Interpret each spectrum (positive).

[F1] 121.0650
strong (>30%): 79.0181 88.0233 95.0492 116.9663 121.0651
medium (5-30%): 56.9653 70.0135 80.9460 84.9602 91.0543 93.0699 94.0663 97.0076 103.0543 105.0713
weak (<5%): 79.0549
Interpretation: The ion is C8H9O+. Estimated probability 0.98. RT = 0.2 min.
Assigned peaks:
- 121.0651 = C8H9O+ (precursor)
- 103.0543 = C8H7+
- 95.0492 = C6H7O+
- 93.0699 = C7H9+
- 91.0543 = C7H7+
- 79.0549 = C6H7+
- 79.0181 = C5H3O+

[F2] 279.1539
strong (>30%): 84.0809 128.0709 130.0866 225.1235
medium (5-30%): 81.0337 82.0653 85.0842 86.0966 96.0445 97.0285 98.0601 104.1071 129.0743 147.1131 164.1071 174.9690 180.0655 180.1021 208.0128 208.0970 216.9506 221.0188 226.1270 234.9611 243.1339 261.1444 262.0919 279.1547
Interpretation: Ion C11H23N2O6+, likely [M+H]+ of C11H22N2O6; structure open. Likely class: Carboxylic acids and derivatives. Estimated probability 0.98. RT = 0.3 min.
Assigned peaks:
- 279.1547 = C11H23N2O6+ (precursor)
- 261.1444 = C11H21N2O5+
- 243.1339 = C11H19N2O4+
- 225.1235 = C11H17N2O3+
- 208.0970 = C11H14NO3+
- 180.1021 = C10H14NO2+
- 180.0655 = C9H10NO3+
- 164.1071 = C10H14NO+
- 147.1131 = C6H15N2O2+
- 130.0866 = C6H12NO2+
- 128.0709 = C6H10NO2+
- 104.1071 = C5H14NO+
- 98.0601 = C5H8NO+
- 97.0285 = C5H5O2+
- 96.0445 = C5H6NO+
- 86.0966 = C5H12N+
- 84.0809 = C5H10N+
- 82.0653 = C5H8N+
- 81.0337 = C5H5O+
Possible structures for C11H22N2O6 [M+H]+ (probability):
- 40% NC(CCCCNCC(=O)C(O)C(O)CO)C(=O)O
- 23% NC(CCCCNCC1(O)OCC(O)C1O)C(=O)O
- 37% not listed

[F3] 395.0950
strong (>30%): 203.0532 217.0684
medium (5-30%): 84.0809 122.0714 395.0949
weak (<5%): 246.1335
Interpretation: No annotation. RT = 0.4 min

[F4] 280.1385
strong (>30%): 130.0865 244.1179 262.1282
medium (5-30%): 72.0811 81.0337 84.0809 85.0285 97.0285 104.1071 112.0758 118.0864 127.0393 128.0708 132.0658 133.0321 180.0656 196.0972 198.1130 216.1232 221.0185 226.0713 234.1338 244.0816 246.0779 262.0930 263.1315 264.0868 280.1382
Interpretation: Ion C11H22NO7+, likely [M+H]+ of C11H21NO7; structure open. Likely class: Carboxylic acids and derivatives. Estimated probability 0.98. RT = 0.4 min.
Assigned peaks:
- 280.1382 = C11H22NO7+ (precursor)
- 262.1282 = C11H20NO6+
- 244.1179 = C11H18NO5+
- 234.1338 = C10H20NO5+
- 216.1232 = C10H18NO4+
- 198.1130 = C10H16NO3+
- 196.0972 = C10H14NO3+
- 180.0656 = C9H10NO3+
- 132.0658 = C5H10NO3+
- 130.0865 = C6H12NO2+
- 128.0708 = C6H10NO2+
- 127.0393 = C6H7O3+
- 118.0864 = C5H12NO2+
- 112.0758 = C6H10NO+
- 104.1071 = C5H14NO+
- 97.0285 = C5H5O2+
- 85.0285 = C4H5O2+
- 84.0809 = C5H10N+
- 81.0337 = C5H5O+
- 72.0811 = C4H10N+
Possible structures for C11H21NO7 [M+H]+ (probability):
- 14% CC(C)C(NCC(=O)C(O)C(O)C(O)CO)C(=O)O
- 11% N-(1-Deoxy-1-fructosyl)valine, CC(C)C(NCC1(O)OC(CO)C(O)C1O)C(=O)O
- 9% N-(1-deoxy-fructopyranos-1-yl)-valine betaine, CC(C)C(NCC1(O)OCC(O)C(O)C1O)C(=O)O
- 66% not listed

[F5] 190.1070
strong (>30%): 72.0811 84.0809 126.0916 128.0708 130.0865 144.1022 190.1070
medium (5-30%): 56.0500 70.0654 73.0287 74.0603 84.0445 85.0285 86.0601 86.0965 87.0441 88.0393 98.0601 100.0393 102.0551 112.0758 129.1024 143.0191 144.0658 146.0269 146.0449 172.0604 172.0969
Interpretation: The ion is C8H16NO4+. Estimated probability 1.00. RT = 0.4 min.
Assigned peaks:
- 190.1070 = C8H16NO4+ (precursor)
- 172.0969 = C8H14NO3+
- 146.0449 = C5H8NO4+
- 144.1022 = C7H14NO2+
- 144.0658 = C6H10NO3+
- 130.0865 = C6H12NO2+
- 128.0708 = C6H10NO2+
- 126.0916 = C7H12NO+
- 112.0758 = C6H10NO+
- 102.0551 = C4H8NO2+
- 100.0393 = C4H6NO2+
- 98.0601 = C5H8NO+
- 88.0393 = C3H6NO2+
- 87.0441 = C4H7O2+
- 86.0965 = C5H12N+
- 86.0601 = C4H8NO+
- 85.0285 = C4H5O2+
- 84.0809 = C5H10N+
- 84.0445 = C4H6NO+
- 74.0603 = C3H8NO+
- 73.0287 = C3H5O2+
- 72.0811 = C4H10N+
- 70.0654 = C4H8N+
- 56.0500 = C3H6N+

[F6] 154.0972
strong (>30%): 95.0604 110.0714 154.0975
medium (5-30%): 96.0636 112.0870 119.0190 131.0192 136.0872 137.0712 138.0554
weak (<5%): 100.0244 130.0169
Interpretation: Tentative: N-Acetylhistamine (C7H11N3O, [M+H]+), CC(=O)NCCc1c[nH]cn1, or a close isomer. Class: Carboxylic acids and derivatives. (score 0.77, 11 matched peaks). RT = 0.4 min.
Assigned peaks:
- 154.0975 = C7H12N3O+ (precursor)
- 137.0712 = C7H9N2O+
- 136.0872 = C7H10N3+
- 112.0870 = C5H10N3+
- 95.0604 = C5H7N2+

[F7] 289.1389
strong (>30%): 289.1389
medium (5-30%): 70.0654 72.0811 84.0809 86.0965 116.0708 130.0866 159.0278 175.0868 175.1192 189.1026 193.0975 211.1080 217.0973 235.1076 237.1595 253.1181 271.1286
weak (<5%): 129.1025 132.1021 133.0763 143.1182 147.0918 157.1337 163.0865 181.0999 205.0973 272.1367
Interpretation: Ion C12H21N2O6+, likely [M+H]+ of C12H20N2O6; structure open. Likely class: Diazines. Estimated probability 0.97. RT = 0.4 min.
Assigned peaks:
- 289.1389 = C12H21N2O6+ (precursor)
- 272.1367 = C12H20N2O5+•
- 271.1286 = C12H19N2O5+
- 253.1181 = C12H17N2O4+
- 235.1076 = C12H15N2O3+
- 217.0973 = C12H13N2O2+
- 211.1080 = C10H15N2O3+
- 205.0973 = C11H13N2O2+
- 193.0975 = C10H13N2O2+
- 189.1026 = C11H13N2O+
- 175.0868 = C10H11N2O+
- 163.0865 = C9H11N2O+
- 159.0278 = C6H7O5+
- 157.1337 = C8H17N2O+
- 147.0918 = C9H11N2+
- 143.1182 = C7H15N2O+
- 133.0763 = C8H9N2+
- 132.1021 = C6H14NO2+
- 130.0866 = C6H12NO2+
- 129.1025 = C6H13N2O+
- 116.0708 = C5H10NO2+
- 86.0965 = C5H12N+
- 84.0809 = C5H10N+
- 72.0811 = C4H10N+
- 70.0654 = C4H8N+
Possible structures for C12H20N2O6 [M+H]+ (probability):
- 9% 4-[6-(2,3,4-trihydroxybutyl)pyrazin-2-yl]butane-1,2,3-triol, OCC(O)C(O)Cc1cncc(CC(O)C(O)CO)n1
- 8% 4-[5-(2,3,4-trihydroxybutyl)pyrazin-2-yl]butane-1,2,3-triol, OCC(O)C(O)Cc1cnc(CC(O)C(O)CO)cn1 (in silico)
- 4% 1-[5-(3,4-dihydroxybutyl)pyrazin-2-yl]butane-1,2,3,4-tetrol, OCC(O)CCc1cnc(C(O)C(O)C(O)CO)cn1
- 79% not listed

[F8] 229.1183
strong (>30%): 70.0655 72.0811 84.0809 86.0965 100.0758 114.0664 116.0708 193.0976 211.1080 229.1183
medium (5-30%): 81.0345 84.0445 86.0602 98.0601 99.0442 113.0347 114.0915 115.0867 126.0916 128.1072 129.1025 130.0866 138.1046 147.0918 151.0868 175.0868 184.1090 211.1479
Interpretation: Ion C10H17N2O4+, likely [M+H]+ of C10H16N2O4; structure open. Estimated probability 0.95. RT = 0.5 min.
Assigned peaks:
- 229.1183 = C10H17N2O4+ (precursor)
- 211.1080 = C10H15N2O3+
- 193.0976 = C10H13N2O2+
- 175.0868 = C10H11N2O+
- 151.0868 = C8H11N2O+
- 147.0918 = C9H11N2+
- 130.0866 = C6H12NO2+
- 129.1025 = C6H13N2O+
- 128.1072 = C7H14NO+
- 126.0916 = C7H12NO+
- 116.0708 = C5H10NO2+
- 115.0867 = C5H11N2O+
- 114.0915 = C6H12NO+
- 113.0347 = C4H5N2O2+
- 100.0758 = C5H10NO+
- 99.0442 = C5H7O2+
- 98.0601 = C5H8NO+
- 86.0965 = C5H12N+
- 86.0602 = C4H8NO+
- 84.0809 = C5H10N+
- 84.0445 = C4H6NO+
- 81.0345 = C5H5O+
- 72.0811 = C4H10N+
- 70.0655 = C4H8N+
Possible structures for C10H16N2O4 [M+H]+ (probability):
- 7% Hydroxyprolyl-Proline, O=C(O)C1CCCN1C(=O)C1CC(O)CN1
- 6% 5-oxo-5-[(2-oxopiperidin-3-yl)amino]pentanoic acid, O=C(O)CCCC(=O)NC1CCCNC1=O
- 87% not listed

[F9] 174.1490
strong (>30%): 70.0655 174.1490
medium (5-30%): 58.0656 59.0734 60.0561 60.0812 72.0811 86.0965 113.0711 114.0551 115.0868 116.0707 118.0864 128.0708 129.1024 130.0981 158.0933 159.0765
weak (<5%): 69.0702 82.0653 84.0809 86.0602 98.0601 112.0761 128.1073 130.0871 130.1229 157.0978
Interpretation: The ion is C9H20NO2+. Estimated probability 0.95. RT = 0.5 min.
Assigned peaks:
- 174.1490 = C9H20NO2+ (precursor)
- 130.1229 = C7H16NO+
- 130.0871 = C6H12NO2+
- 128.1073 = C7H14NO+
- 118.0864 = C5H12NO2+
- 116.0707 = C5H10NO2+
- 112.0761 = C6H10NO+
- 86.0965 = C5H12N+
- 86.0602 = C4H8NO+
- 84.0809 = C5H10N+
- 82.0653 = C5H8N+
- 72.0811 = C4H10N+
- 70.0655 = C4H8N+
- 69.0702 = C5H9+
- 60.0812 = C3H10N+
- 58.0656 = C3H8N+

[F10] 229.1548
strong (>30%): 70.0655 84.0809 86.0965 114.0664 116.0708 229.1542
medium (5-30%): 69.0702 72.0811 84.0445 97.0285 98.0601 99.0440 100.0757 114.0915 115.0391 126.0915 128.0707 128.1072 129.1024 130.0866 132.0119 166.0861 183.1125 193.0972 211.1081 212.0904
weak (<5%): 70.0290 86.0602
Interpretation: Ion C11H21N2O3+, likely [M+H]+ of C11H20N2O3; structure open. Likely class: Carboxylic acids and derivatives. Estimated probability 0.97. RT = 0.5 min.
Assigned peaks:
- 229.1542 = C11H21N2O3+ (precursor)
- 183.1125 = C9H15N2O2+
- 166.0861 = C9H12NO2+
- 130.0866 = C6H12NO2+
- 129.1024 = C6H13N2O+
- 128.1072 = C7H14NO+
- 128.0707 = C6H10NO2+
- 126.0915 = C7H12NO+
- 116.0708 = C5H10NO2+
- 115.0391 = C5H7O3+
- 114.0915 = C6H12NO+
- 100.0757 = C5H10NO+
- 99.0440 = C5H7O2+
- 98.0601 = C5H8NO+
- 97.0285 = C5H5O2+
- 86.0965 = C5H12N+
- 86.0602 = C4H8NO+
- 84.0809 = C5H10N+
- 84.0445 = C4H6NO+
- 72.0811 = C4H10N+
- 70.0655 = C4H8N+
- 70.0290 = C3H4NO+
- 69.0702 = C5H9+
Possible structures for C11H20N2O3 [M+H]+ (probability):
- 6% Leucylproline, CC(C)CC(N)C(=O)N1CCCC1C(=O)O
- 4% H-Ile-Pro-OH, CCC(C)C(N)C(=O)N1CCCC1C(=O)O
- 90% not listed

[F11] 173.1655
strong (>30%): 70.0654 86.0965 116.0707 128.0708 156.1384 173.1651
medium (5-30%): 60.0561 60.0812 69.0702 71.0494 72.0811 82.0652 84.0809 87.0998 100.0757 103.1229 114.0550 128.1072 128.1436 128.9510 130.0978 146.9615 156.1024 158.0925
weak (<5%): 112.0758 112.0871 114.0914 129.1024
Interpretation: Ion C9H21N2O+, likely [M+H]+ of C9H20N2O; structure open. Likely class: Carboximidic acids and derivatives. Estimated probability 0.96. RT = 0.6 min.
Assigned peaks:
- 173.1651 = C9H21N2O+ (precursor)
- 156.1384 = C9H18NO+
- 129.1024 = C6H13N2O+
- 128.1436 = C8H18N+
- 128.1072 = C7H14NO+
- 114.0914 = C6H12NO+
- 103.1229 = C5H15N2+
- 100.0757 = C5H10NO+
- 86.0965 = C5H12N+
- 84.0809 = C5H10N+
- 82.0652 = C5H8N+
- 72.0811 = C4H10N+
- 71.0494 = C4H7O+
- 70.0654 = C4H8N+
- 69.0702 = C5H9+
- 60.0812 = C3H10N+

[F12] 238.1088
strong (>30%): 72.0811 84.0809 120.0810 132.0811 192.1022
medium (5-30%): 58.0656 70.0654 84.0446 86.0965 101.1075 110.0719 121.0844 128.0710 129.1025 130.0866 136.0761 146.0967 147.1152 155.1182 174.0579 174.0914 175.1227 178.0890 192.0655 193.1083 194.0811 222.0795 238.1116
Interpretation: Ion C12H16NO4+, likely [M+H]+ of C12H15NO4; structure open. Likely class: Carboxylic acids and derivatives. Estimated probability 0.97. RT = 0.6 min.
Assigned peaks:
- 194.0811 = C10H12NO3+
- 192.1022 = C11H14NO2+
- 192.0655 = C10H10NO3+
- 174.0914 = C11H12NO+
- 146.0967 = C10H12N+
- 136.0761 = C8H10NO+
- 132.0811 = C9H10N+
- 130.0866 = C6H12NO2+
- 128.0710 = C6H10NO2+
- 120.0810 = C8H10N+
- 86.0965 = C5H12N+
- 84.0809 = C5H10N+
- 84.0446 = C4H6NO+
- 72.0811 = C4H10N+
- 70.0654 = C4H8N+
- 58.0656 = C3H8N+

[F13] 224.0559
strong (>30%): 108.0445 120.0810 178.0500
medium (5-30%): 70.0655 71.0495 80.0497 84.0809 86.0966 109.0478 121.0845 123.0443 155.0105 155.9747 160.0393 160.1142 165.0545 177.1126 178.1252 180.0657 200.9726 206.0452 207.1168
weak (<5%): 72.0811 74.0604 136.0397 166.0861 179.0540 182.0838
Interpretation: Ion C10H10NO5+, likely [M+H]+ of C10H9NO5; structure open. Estimated probability 0.71. RT = 0.8 min.
Assigned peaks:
- 206.0452 = C10H8NO4+
- 180.0657 = C9H10NO3+
- 178.0500 = C9H8NO3+
- 165.0545 = C9H9O3+
- 160.0393 = C9H6NO2+
- 136.0397 = C7H6NO2+
- 123.0443 = C7H7O2+
- 108.0445 = C6H6NO+
- 80.0497 = C5H6N+
- 71.0495 = C4H7O+
Possible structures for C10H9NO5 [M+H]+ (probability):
- 9% O=Cc1ccc2n1C(CC(=O)O)C(=O)OC2 (in silico)
- 4% O=C1C=CC(=NC(CC(=O)O)C(=O)O)C=C1 (in silico)
- 87% not listed

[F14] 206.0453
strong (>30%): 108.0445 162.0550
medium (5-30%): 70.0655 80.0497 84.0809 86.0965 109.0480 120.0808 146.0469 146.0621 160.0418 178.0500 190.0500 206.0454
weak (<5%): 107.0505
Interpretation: The ion is C10H8NO4+. Estimated probability 0.99. RT = 0.8 min.
Assigned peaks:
- 206.0454 = C10H8NO4+ (precursor)
- 178.0500 = C9H8NO3+
- 162.0550 = C9H8NO2+
- 108.0445 = C6H6NO+
- 107.0505 = C7H7O+

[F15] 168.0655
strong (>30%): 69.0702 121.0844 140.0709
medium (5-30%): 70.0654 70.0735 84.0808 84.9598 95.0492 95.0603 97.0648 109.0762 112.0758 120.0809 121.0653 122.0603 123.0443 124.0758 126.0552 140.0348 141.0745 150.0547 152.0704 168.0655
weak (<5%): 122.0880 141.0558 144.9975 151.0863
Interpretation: The ion is C8H10NO3+. Estimated probability 0.99. RT = 0.9 min.
Assigned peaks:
- 168.0655 = C8H10NO3+ (precursor)
- 150.0547 = C8H8NO2+
- 141.0558 = C7H9O3+
- 140.0709 = C7H10NO2+
- 140.0348 = C6H6NO3+
- 126.0552 = C6H8NO2+
- 124.0758 = C7H10NO+
- 123.0443 = C7H7O2+
- 122.0603 = C7H8NO+
- 112.0758 = C6H10NO+
- 97.0648 = C6H9O+
- 95.0492 = C6H7O+
- 84.0808 = C5H10N+
- 70.0654 = C4H8N+
- 69.0702 = C5H9+

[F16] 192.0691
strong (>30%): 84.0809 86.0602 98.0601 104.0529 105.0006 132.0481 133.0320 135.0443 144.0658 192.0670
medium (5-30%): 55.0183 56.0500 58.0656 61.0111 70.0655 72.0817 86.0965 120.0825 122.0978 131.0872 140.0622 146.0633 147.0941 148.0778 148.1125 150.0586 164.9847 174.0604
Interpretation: The ion is C7H14NO3S+. Estimated probability 1.00. RT = 0.9 min.
Assigned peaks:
- 192.0670 = C7H14NO3S+ (precursor)
- 150.0586 = C5H12NO2S+
- 146.0633 = C6H12NOS+
- 144.0658 = C6H10NO3+
- 133.0320 = C5H9O2S+
- 132.0481 = C5H10NOS+
- 105.0006 = C3H5O2S+
- 104.0529 = C4H10NS+
- 98.0601 = C5H8NO+
- 86.0965 = C5H12N+
- 86.0602 = C4H8NO+
- 84.0809 = C5H10N+
- 72.0817 = C4H10N+
- 70.0655 = C4H8N+
- 61.0111 = C2H5S+
- 58.0656 = C3H8N+
- 56.0500 = C3H6N+
- 55.0183 = C3H3O+

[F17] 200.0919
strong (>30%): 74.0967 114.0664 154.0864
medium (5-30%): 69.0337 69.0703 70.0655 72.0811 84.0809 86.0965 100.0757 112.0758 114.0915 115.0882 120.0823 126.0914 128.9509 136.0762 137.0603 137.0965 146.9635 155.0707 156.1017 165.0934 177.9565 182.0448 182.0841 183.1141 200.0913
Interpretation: The ion is C9H14NO4+. Estimated probability 0.99. RT = 1.0 min.
Assigned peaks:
- 200.0913 = C9H14NO4+ (precursor)
- 156.1017 = C8H14NO2+
- 155.0707 = C8H11O3+
- 154.0864 = C8H12NO2+
- 137.0603 = C8H9O2+
- 136.0762 = C8H10NO+
- 126.0914 = C7H12NO+
- 114.0915 = C6H12NO+
- 112.0758 = C6H10NO+
- 100.0757 = C5H10NO+
- 86.0965 = C5H12N+
- 84.0809 = C5H10N+
- 72.0811 = C4H10N+
- 70.0655 = C4H8N+
- 69.0703 = C5H9+
- 69.0337 = C4H5O+

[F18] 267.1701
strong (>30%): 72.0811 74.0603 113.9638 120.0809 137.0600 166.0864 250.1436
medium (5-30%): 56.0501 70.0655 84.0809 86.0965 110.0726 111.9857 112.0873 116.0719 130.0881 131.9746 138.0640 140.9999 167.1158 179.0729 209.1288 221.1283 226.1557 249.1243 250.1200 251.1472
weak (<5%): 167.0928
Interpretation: Unknown. RT = 1.1 min

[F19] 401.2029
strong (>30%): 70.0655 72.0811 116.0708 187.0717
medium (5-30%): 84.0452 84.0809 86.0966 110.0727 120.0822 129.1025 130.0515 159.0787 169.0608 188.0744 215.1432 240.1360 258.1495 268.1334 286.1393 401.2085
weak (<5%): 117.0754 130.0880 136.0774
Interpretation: Ion C17H29N4O7+, likely [M+H]+ of C17H28N4O7; structure open. Estimated probability 0.93. RT = 1.2 min.
Assigned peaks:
- 286.1393 = C12H20N3O5+
- 258.1495 = C16H20NO2+
- 215.1432 = C15H19O+
- 187.0717 = C7H11N2O4+
- 169.0608 = C7H9N2O3+
- 129.1025 = C6H13N2O+
- 116.0708 = C5H10NO2+
- 86.0966 = C5H12N+
- 84.0809 = C5H10N+
- 84.0452 = C4H6NO+
- 72.0811 = C4H10N+
- 70.0655 = C4H8N+
Possible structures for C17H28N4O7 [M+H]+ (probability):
- 16% CC(C)C(NC(=O)CNC(=O)C(N)CCC(=O)O)C(=O)N1CCCC1C(=O)O (in silico)
- 84% not listed

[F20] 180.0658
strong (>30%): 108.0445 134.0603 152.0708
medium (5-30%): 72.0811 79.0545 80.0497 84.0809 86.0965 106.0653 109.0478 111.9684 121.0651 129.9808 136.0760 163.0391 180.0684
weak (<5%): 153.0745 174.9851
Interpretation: The ion is C9H10NO3+. Estimated probability 0.99. RT = 1.2 min.
Assigned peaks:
- 163.0391 = C9H7O3+
- 152.0708 = C8H10NO2+
- 136.0760 = C8H10NO+
- 134.0603 = C8H8NO+
- 121.0651 = C8H9O+
- 108.0445 = C6H6NO+
- 106.0653 = C7H8N+
- 80.0497 = C5H6N+
- 79.0545 = C6H7+
Possible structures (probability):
- 8% 2-[2-formyl-5-(hydroxymethyl)pyrrol-1-yl]propanoic acid, CC(C(=O)O)n1c(C=O)ccc1CO as [M+H-H2O]+ (in silico)
- 4% CC1C(=O)OCc2ccc(C=O)n21 as [M+H]+
- 88% not listed

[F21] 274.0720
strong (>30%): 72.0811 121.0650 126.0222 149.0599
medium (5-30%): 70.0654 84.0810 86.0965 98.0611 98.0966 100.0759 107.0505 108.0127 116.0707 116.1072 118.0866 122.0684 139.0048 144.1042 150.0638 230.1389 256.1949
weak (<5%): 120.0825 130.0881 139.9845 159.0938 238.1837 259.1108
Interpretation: Ion C11H16NO5S+, likely [M+H]+ of C11H15NO5S; structure open. Estimated probability 0.95. RT = 1.3 min.
Assigned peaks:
- 149.0599 = C9H9O2+
- 139.0048 = C3H7O4S+
- 126.0222 = C2H8NO3S+
- 121.0650 = C8H9O+
- 118.0866 = C5H12NO2+
- 116.0707 = C5H10NO2+
- 108.0127 = C2H6NO2S+
- 107.0505 = C7H7O+
- 100.0759 = C5H10NO+
- 98.0966 = C6H12N+
- 98.0611 = C5H8NO+
- 86.0965 = C5H12N+
- 84.0810 = C5H10N+
- 72.0811 = C4H10N+
- 70.0654 = C4H8N+
Possible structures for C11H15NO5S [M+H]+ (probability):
- 19% O=C(CCc1cccc(O)c1)NCCS(=O)(=O)O (in silico)
- 81% not listed

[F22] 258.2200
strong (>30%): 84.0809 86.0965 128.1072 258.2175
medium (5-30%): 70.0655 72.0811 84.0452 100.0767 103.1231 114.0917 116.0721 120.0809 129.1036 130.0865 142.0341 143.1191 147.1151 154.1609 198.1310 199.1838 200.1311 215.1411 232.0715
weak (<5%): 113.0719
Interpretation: Ion C13H28N3O2+, likely [M+H]+ of C13H27N3O2; structure open. Likely class: Carboxylic acids and derivatives. Estimated probability 0.94. RT = 1.4 min.
Assigned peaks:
- 258.2175 = C13H28N3O2+ (precursor)
- 143.1191 = C7H15N2O+
- 130.0865 = C6H12NO2+
- 129.1036 = C6H13N2O+
- 128.1072 = C7H14NO+
- 120.0809 = C8H10N+
- 114.0917 = C6H12NO+
- 113.0719 = C5H9N2O+
- 103.1231 = C5H15N2+
- 100.0767 = C5H10NO+
- 86.0965 = C5H12N+
- 84.0809 = C5H10N+
- 84.0452 = C4H6NO+
- 72.0811 = C4H10N+
- 70.0655 = C4H8N+

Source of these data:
Organism: Mus musculus
Mass spectrometer: Q Exactive
Sample metadata: method: RPLC positive mode Q Exactive; time: age 10 weeks; genotype: Ldlr knockout; material: feces; treatment: intermittent hypoxia and hypercapnia; medium: high-fat diet; health: obstructive sleep apnea model
Study: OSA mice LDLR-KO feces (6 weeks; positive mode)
